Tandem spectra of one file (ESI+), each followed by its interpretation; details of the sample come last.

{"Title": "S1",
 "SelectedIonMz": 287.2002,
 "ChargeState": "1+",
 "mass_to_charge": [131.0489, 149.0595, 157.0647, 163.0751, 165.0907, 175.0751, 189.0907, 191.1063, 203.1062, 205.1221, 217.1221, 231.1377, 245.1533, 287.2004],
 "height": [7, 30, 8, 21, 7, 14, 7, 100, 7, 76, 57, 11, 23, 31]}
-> Composition C19H27O2+; not identified further. Confidence 0.99. Eluted at 341 s.

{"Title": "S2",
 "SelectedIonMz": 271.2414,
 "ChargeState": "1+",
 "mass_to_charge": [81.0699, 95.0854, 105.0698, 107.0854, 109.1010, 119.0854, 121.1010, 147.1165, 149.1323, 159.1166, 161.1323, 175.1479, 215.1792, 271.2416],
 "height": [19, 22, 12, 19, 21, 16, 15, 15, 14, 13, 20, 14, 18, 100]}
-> Fragments: 215.1792 C16H23+, 161.1323 C12H17+, 109.1010 C8H13+, 107.0854 C8H11+, 95.0854 C7H11+, 81.0699 C6H9+. Composition C20H31+; not identified further. Confidence 1.00. Eluted at 341 s.

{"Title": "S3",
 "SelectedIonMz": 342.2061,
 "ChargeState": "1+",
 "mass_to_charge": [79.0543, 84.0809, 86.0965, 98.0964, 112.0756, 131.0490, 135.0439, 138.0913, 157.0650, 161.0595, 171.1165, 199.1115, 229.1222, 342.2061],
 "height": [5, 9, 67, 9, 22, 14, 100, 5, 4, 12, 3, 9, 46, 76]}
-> Composition C21H28NO3+; not identified further. Likely class: Benzodioxoles. Confidence 1.00. Eluted at 344 s.

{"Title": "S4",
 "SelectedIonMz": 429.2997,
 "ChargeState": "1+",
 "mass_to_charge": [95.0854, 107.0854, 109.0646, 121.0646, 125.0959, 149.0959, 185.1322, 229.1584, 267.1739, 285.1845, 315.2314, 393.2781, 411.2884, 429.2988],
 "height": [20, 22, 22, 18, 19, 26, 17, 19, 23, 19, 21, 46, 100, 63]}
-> Main product ions: 411.2884 C27H39O3+, 393.2781 C27H37O2+, 315.2314 C21H31O2+, 109.0646 C7H9O+, 107.0854 C8H11+, 95.0854 C7H11+. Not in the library, but it fragments like (2alpha,3beta,5alpha,8xi,14xi,25S)-2,3-Dihydroxyspirost-9(11)-en-12-one (CC1CCC2(OC1)OC1CC3C4=C(CC(=O)C3(C)C1C2C)C1(C)CC(O)C(O)CC1CC4) offset by -15.9949 = -O. That gives C27H40O4 ([M+H]+). The scaffold is a hypothesis. Eluted at 344 s.

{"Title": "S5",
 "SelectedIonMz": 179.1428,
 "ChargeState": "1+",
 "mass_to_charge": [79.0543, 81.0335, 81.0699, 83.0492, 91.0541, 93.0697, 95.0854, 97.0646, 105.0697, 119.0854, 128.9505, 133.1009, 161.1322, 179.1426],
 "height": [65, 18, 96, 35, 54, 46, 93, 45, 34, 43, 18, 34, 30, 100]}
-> Composition C12H19O+; not identified further. Confidence 1.00. Eluted at 346 s.

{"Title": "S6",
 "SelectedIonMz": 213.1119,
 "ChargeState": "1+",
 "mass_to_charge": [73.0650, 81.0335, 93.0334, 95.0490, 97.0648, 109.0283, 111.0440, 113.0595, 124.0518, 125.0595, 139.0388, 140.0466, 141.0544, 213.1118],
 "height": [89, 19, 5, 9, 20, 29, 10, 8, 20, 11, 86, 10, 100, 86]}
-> Main product ions: 141.0544 C7H9O3+, 139.0388 C7H7O3+, 73.0650 C4H9O+. Composition C11H17O4+; not identified further. Confidence 0.99. Eluted at 346 s.

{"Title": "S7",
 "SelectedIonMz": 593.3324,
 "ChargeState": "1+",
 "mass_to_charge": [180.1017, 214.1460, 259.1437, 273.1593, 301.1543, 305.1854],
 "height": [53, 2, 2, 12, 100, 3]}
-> Main product ions: 301.1543 C17H21N2O3+, 180.1017 C10H14NO2+. Composition C33H45N4O6+; not identified further. Likely class: Tetrapyrroles and derivatives. Confidence 0.92. Eluted at 347 s.

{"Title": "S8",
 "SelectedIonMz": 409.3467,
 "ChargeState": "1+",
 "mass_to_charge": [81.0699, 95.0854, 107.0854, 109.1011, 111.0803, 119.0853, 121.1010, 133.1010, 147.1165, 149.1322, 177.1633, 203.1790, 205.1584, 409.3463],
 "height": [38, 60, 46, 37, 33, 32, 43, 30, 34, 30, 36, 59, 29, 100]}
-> Composition C29H45O+; not identified further. Confidence 1.00. Eluted at 348 s.

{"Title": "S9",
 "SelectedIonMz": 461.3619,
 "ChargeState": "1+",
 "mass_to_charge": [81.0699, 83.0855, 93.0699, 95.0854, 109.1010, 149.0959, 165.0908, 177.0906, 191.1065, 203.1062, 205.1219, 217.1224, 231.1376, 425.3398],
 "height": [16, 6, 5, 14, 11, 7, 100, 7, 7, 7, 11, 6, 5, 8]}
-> Composition C29H49O4+; not identified further. Likely class: Prenol lipids. Confidence 1.00. Eluted at 348 s.

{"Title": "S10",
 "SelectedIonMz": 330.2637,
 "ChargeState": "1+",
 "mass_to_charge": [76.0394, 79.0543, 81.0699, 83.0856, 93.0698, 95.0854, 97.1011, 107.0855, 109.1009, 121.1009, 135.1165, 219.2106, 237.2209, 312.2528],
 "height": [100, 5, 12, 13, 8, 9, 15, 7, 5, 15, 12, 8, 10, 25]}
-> Ion C18H36NO4+, likely [M+H]+ of C18H35NO4; structure open. Confidence 0.98. Eluted at 348 s.
Possible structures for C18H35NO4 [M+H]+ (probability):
3-hydroxyhexadecanoyl glycine, CCCCCCCCCCCCCC(O)CC(=O)NCC(=O)O: 0.30
CCCCCCCCCC(O)CCCCCC(=O)NCC(=O)O (in silico): 0.03
not listed: 0.67

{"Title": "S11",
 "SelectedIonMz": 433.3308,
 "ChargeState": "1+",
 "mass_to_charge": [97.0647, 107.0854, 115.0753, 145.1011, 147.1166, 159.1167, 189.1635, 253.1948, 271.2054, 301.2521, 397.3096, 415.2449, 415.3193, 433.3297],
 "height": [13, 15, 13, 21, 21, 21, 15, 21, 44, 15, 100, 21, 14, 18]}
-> Main product ions: 397.3096 C27H41O2+, 271.2054 C19H27O+, 189.1635 C14H21+, 159.1167 C12H15+, 147.1166 C11H15+, 145.1011 C11H13+. Composition C27H45O4+; not identified further. Confidence 1.00. Eluted at 349 s.

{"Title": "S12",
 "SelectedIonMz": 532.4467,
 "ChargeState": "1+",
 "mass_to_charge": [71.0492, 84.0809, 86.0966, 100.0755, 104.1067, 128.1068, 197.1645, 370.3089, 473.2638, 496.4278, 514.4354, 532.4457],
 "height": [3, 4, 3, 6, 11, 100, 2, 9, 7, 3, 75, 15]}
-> Ion C32H58N3O3+, likely [M+H]+ of C32H57N3O3; structure open. Confidence 0.79. Eluted at 350 s.

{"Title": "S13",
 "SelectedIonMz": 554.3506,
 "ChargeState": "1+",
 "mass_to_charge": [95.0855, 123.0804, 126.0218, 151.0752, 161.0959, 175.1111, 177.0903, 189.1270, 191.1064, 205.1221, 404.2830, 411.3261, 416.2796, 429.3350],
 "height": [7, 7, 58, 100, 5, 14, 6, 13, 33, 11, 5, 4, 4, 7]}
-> Ion C30H52NO6S+, likely [M+H]+ of C30H51NO6S; structure open. Likely class: Prenol lipids. Confidence 0.96. Eluted at 350 s.
Possible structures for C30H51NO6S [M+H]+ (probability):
Cc1c(O)cc2c(c1C)OC(C)(CCCC(C)CCCC(C)CCCC(C)C(=O)NCCS(=O)(=O)O)CC2 (in silico): 0.20
not listed: 0.80

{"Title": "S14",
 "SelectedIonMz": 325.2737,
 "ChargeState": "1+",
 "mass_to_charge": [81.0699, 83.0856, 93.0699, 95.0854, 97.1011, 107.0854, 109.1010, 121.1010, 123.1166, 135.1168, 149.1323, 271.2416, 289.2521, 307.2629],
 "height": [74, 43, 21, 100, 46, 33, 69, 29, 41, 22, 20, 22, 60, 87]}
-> Composition C20H37O3+; not identified further. Confidence 0.99. Eluted at 353 s.

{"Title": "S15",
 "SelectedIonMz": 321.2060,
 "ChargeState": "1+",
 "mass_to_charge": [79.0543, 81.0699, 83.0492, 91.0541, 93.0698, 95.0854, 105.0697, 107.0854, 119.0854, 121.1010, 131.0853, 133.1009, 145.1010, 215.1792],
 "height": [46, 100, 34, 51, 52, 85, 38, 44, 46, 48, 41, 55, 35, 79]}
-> Composition C19H29O4+; not identified further. Confidence 1.00. Eluted at 354 s.

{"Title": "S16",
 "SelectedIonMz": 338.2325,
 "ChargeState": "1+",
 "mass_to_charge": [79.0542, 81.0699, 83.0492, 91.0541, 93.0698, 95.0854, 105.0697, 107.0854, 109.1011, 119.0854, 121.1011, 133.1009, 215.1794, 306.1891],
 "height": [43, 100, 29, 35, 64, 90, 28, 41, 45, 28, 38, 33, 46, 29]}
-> Ion C19H32NO4+, likely [M+NH4]+ of C19H28O4; structure open. Confidence 0.97. Eluted at 355 s.
Possible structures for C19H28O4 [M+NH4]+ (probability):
C#CCCCCCCCCCC=C1CC(COC(C)=O)OC1=O: 0.35
CC(=O)OC1CCC2C3CCC4OC(=O)CCC4C3CCC12C: 0.04
C#CC=CCCCCCCCCC1C(=O)OC(C)C1OC(C)=O (in silico): 0.03
not listed: 0.58

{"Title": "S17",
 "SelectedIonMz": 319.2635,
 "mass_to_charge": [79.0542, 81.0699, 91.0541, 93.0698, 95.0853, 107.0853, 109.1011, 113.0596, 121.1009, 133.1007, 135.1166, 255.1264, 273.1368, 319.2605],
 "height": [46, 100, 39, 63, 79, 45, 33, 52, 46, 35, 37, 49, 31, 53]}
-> No confident match or formula. Eluted at 355 s.

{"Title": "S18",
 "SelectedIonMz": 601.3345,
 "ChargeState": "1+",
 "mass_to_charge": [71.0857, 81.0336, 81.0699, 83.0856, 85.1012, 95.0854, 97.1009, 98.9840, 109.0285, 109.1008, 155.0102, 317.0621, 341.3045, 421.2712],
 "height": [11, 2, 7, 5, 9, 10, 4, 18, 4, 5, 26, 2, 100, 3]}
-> Peaks explained: 341.3045 C21H41O3+, 155.0102 C3H8O5P+, 98.9840 H4O4P+, 95.0854 C7H11+, 85.1012 C6H13+, 71.0857 C5H11+. [M+H]+ of LPI 18:0, C27H53O12P. Confidence 0.94. Eluted at 357 s.

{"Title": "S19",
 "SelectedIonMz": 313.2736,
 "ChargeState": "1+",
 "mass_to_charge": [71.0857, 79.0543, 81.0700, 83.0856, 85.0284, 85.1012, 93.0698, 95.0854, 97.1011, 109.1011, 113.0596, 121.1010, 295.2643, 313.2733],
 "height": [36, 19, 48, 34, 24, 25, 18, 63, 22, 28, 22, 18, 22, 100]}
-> Fragments: 95.0854 C7H11+, 81.0700 C6H9+. Level 3: related to FA 18:2;O, with +CH4 (+16.0313 Da). Ion C19H37O3+, neutral C19H36O3. The formula is firmer than the structure. Eluted at 358 s.

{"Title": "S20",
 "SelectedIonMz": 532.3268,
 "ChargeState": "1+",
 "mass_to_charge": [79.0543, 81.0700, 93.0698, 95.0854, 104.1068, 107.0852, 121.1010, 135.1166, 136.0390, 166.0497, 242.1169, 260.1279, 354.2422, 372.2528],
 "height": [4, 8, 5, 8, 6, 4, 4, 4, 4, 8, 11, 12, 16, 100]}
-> Composition C30H46NO7+; not identified further. Confidence 0.91. Eluted at 360 s.

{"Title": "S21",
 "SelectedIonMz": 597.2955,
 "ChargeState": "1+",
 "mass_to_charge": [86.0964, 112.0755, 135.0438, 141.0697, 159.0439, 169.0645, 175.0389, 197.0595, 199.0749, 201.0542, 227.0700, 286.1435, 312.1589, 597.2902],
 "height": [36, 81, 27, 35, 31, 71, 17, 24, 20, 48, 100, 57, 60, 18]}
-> Ion C36H41N2O6+, likely [M+H]+ of C36H40N2O6; structure open. Confidence 0.94. Eluted at 360 s.
Possible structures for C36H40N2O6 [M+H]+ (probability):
O=C(C1C=CC(C=Cc2ccc3c(c2)OCO3)C(C=Cc2ccc3c(c2)OCO3)C1C(=O)N1CCCCC1)N1CCCCC1: 0.07
Pipercyclobutanamide B, O=C(C=CC1C(C=CC=Cc2ccc3c(c2)OCO3)C(C(=O)N2CCCCC2)C1c1ccc2c(c1)OCO2)N1CCCCC1: 0.05
O=C(C=CC1C(C=Cc2ccc3c(c2)OCO3)C(C=Cc2ccc3c(c2)OCO3)C1C(=O)N1CCCCC1)N1CCCCC1: 0.04
O=C(C=CC1C(C=Cc2ccc3c(c2)OCO3)C(C=CC(=O)N2CCCCC2)C1c1ccc2c(c1)OCO2)N1CCCCC1 (in silico): 0.04
not listed: 0.80

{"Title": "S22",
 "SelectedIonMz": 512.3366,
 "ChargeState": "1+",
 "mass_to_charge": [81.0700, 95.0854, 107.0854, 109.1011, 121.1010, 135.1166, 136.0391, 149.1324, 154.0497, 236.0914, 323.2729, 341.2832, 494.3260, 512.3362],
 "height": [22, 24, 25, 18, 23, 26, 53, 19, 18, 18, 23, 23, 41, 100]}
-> Composition C31H46NO5+; not identified further. Confidence 0.98. Eluted at 360 s.

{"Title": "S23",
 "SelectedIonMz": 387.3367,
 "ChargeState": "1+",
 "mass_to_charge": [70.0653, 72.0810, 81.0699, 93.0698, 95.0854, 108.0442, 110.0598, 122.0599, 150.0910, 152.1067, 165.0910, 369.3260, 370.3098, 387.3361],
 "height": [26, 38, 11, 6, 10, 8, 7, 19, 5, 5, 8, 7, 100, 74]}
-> Fragments: 370.3098 C25H40NO+, 122.0599 C7H8NO+, 95.0854 C7H11+, 81.0699 C6H9+, 72.0810 C4H10N+, 70.0653 C4H8N+. Composition C25H43N2O+; not identified further. Confidence 0.98. Eluted at 361 s.

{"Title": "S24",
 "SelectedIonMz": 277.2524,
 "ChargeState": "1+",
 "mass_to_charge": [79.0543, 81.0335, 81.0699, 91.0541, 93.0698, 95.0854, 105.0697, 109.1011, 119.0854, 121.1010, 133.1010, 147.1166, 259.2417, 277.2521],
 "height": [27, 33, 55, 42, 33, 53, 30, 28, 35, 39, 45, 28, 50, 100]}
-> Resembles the [M+H-H2O]+ spectrum of FA 18:1 (m/z 265.2526); the precursor differs by +C. Ion formula C19H33O+. The formula is firmer than the structure. Eluted at 361 s.

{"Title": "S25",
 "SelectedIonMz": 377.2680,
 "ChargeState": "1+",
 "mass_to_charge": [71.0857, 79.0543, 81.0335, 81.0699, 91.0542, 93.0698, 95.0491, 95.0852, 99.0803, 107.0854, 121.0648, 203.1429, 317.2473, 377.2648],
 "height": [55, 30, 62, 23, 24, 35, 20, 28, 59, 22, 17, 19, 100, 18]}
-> Assigned ions: 317.2473 C21H33O2+, 99.0803 C6H11O+, 93.0698 C7H9+, 81.0335 C5H5O+, 79.0543 C6H7+, 71.0857 C5H11+. Composition C23H37O4+; not identified further. Confidence 0.99. Eluted at 363 s.

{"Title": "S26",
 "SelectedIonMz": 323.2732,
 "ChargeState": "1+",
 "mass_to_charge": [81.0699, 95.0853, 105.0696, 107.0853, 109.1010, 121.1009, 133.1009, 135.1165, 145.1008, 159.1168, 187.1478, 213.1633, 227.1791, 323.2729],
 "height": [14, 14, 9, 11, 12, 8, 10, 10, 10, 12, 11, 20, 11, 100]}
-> Tentative composition C24H35+. Confidence 0.70. Eluted at 364 s.

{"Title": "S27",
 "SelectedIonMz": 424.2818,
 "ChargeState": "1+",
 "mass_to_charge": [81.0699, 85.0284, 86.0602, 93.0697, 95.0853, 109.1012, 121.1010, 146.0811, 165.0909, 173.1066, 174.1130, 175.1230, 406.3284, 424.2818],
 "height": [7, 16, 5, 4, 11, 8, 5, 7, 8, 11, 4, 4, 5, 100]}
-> Composition C25H39NNaO3+; not identified further. This ion alone may not settle the call. Confidence 0.98. Eluted at 366 s.

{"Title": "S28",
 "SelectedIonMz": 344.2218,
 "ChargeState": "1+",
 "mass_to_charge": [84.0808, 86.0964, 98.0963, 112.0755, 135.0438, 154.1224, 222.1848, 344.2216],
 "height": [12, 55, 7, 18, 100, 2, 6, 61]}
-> Ion C21H30NO3+, likely [M+H]+ of C21H29NO3; structure open. Confidence 0.99. Eluted at 368 s.
Possible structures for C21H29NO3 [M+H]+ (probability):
Piperolein B, O=C(CCCCCCC=Cc1ccc2c(c1)OCO2)N1CCCCC1: 0.30
not listed: 0.70

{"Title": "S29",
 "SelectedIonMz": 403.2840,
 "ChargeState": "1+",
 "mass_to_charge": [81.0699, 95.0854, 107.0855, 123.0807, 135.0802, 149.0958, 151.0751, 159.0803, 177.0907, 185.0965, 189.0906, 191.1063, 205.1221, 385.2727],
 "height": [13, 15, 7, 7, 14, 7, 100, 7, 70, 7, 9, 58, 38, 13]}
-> Composition C25H39O4+; not identified further. Confidence 0.99. Eluted at 368 s.

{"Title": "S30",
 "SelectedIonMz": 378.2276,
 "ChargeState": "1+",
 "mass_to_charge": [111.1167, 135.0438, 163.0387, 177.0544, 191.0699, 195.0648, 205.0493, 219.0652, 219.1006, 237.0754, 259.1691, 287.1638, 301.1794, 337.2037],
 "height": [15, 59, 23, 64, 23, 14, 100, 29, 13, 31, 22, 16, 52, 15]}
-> Fragment formulas: 301.1794 C19H25O3+, 237.0754 C12H13O5+, 219.0652 C12H11O4+, 205.0493 C11H9O4+, 177.0544 C10H9O3+, 135.0438 C8H7O2+. Ion C21H32NO5+, likely [M+NH4]+ of C21H28O5; structure open. Likely class: Prenol lipids. Confidence 0.98. Eluted at 369 s.

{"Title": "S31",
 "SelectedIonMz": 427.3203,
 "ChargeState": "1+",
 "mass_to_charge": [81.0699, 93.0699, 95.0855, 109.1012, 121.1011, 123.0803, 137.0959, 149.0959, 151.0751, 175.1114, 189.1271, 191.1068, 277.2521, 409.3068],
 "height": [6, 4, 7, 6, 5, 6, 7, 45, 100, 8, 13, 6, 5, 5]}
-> Fragments: 189.1271 C13H17O+, 175.1114 C12H15O+, 151.0751 C9H11O2+, 149.0959 C10H13O+. Composition C28H43O3+; not identified further. Likely class: Prenol lipids. Confidence 1.00. Eluted at 369 s.

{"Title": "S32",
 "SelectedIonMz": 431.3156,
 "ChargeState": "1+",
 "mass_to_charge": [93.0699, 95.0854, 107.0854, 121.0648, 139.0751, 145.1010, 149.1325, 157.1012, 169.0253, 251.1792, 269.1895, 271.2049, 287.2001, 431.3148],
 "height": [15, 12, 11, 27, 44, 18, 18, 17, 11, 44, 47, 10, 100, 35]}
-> [M+H]+ of C27H42O4. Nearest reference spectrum Ruscogenin, CC1CCC2(OC1)OC1CC3C4CC=C5CC(O)CC(O)C5(C)C4CCC3(C)C1C2C; the fit is partial, so an isomer is as likely. Eluted at 370 s.

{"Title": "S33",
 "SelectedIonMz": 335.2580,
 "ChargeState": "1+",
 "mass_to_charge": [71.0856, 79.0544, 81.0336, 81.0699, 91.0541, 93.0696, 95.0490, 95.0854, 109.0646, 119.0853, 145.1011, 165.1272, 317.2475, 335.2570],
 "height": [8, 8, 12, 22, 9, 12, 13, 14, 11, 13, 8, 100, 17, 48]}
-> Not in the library, but it fragments like FA 18:4 offset by +58.0419 = +C3H6O. Formula C21H34O3, [M+H]+. The formula is firmer than the structure. Eluted at 370 s.

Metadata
The study covers: Homo sapiens, Solanum lycopersicum
Acquired on: Q Exactive
Preparation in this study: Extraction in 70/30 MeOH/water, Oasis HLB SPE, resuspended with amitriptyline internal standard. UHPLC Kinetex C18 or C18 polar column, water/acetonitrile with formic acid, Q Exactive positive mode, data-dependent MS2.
Sample: method: C18-RTshift chromatography, positive mode, Q Exactive; material: mixture of extracts; extract: 70/30 methanol/water, SPE; group: mixture percent fecal 1_fecal 2_tomato_serum: 40_20_20_20
Project: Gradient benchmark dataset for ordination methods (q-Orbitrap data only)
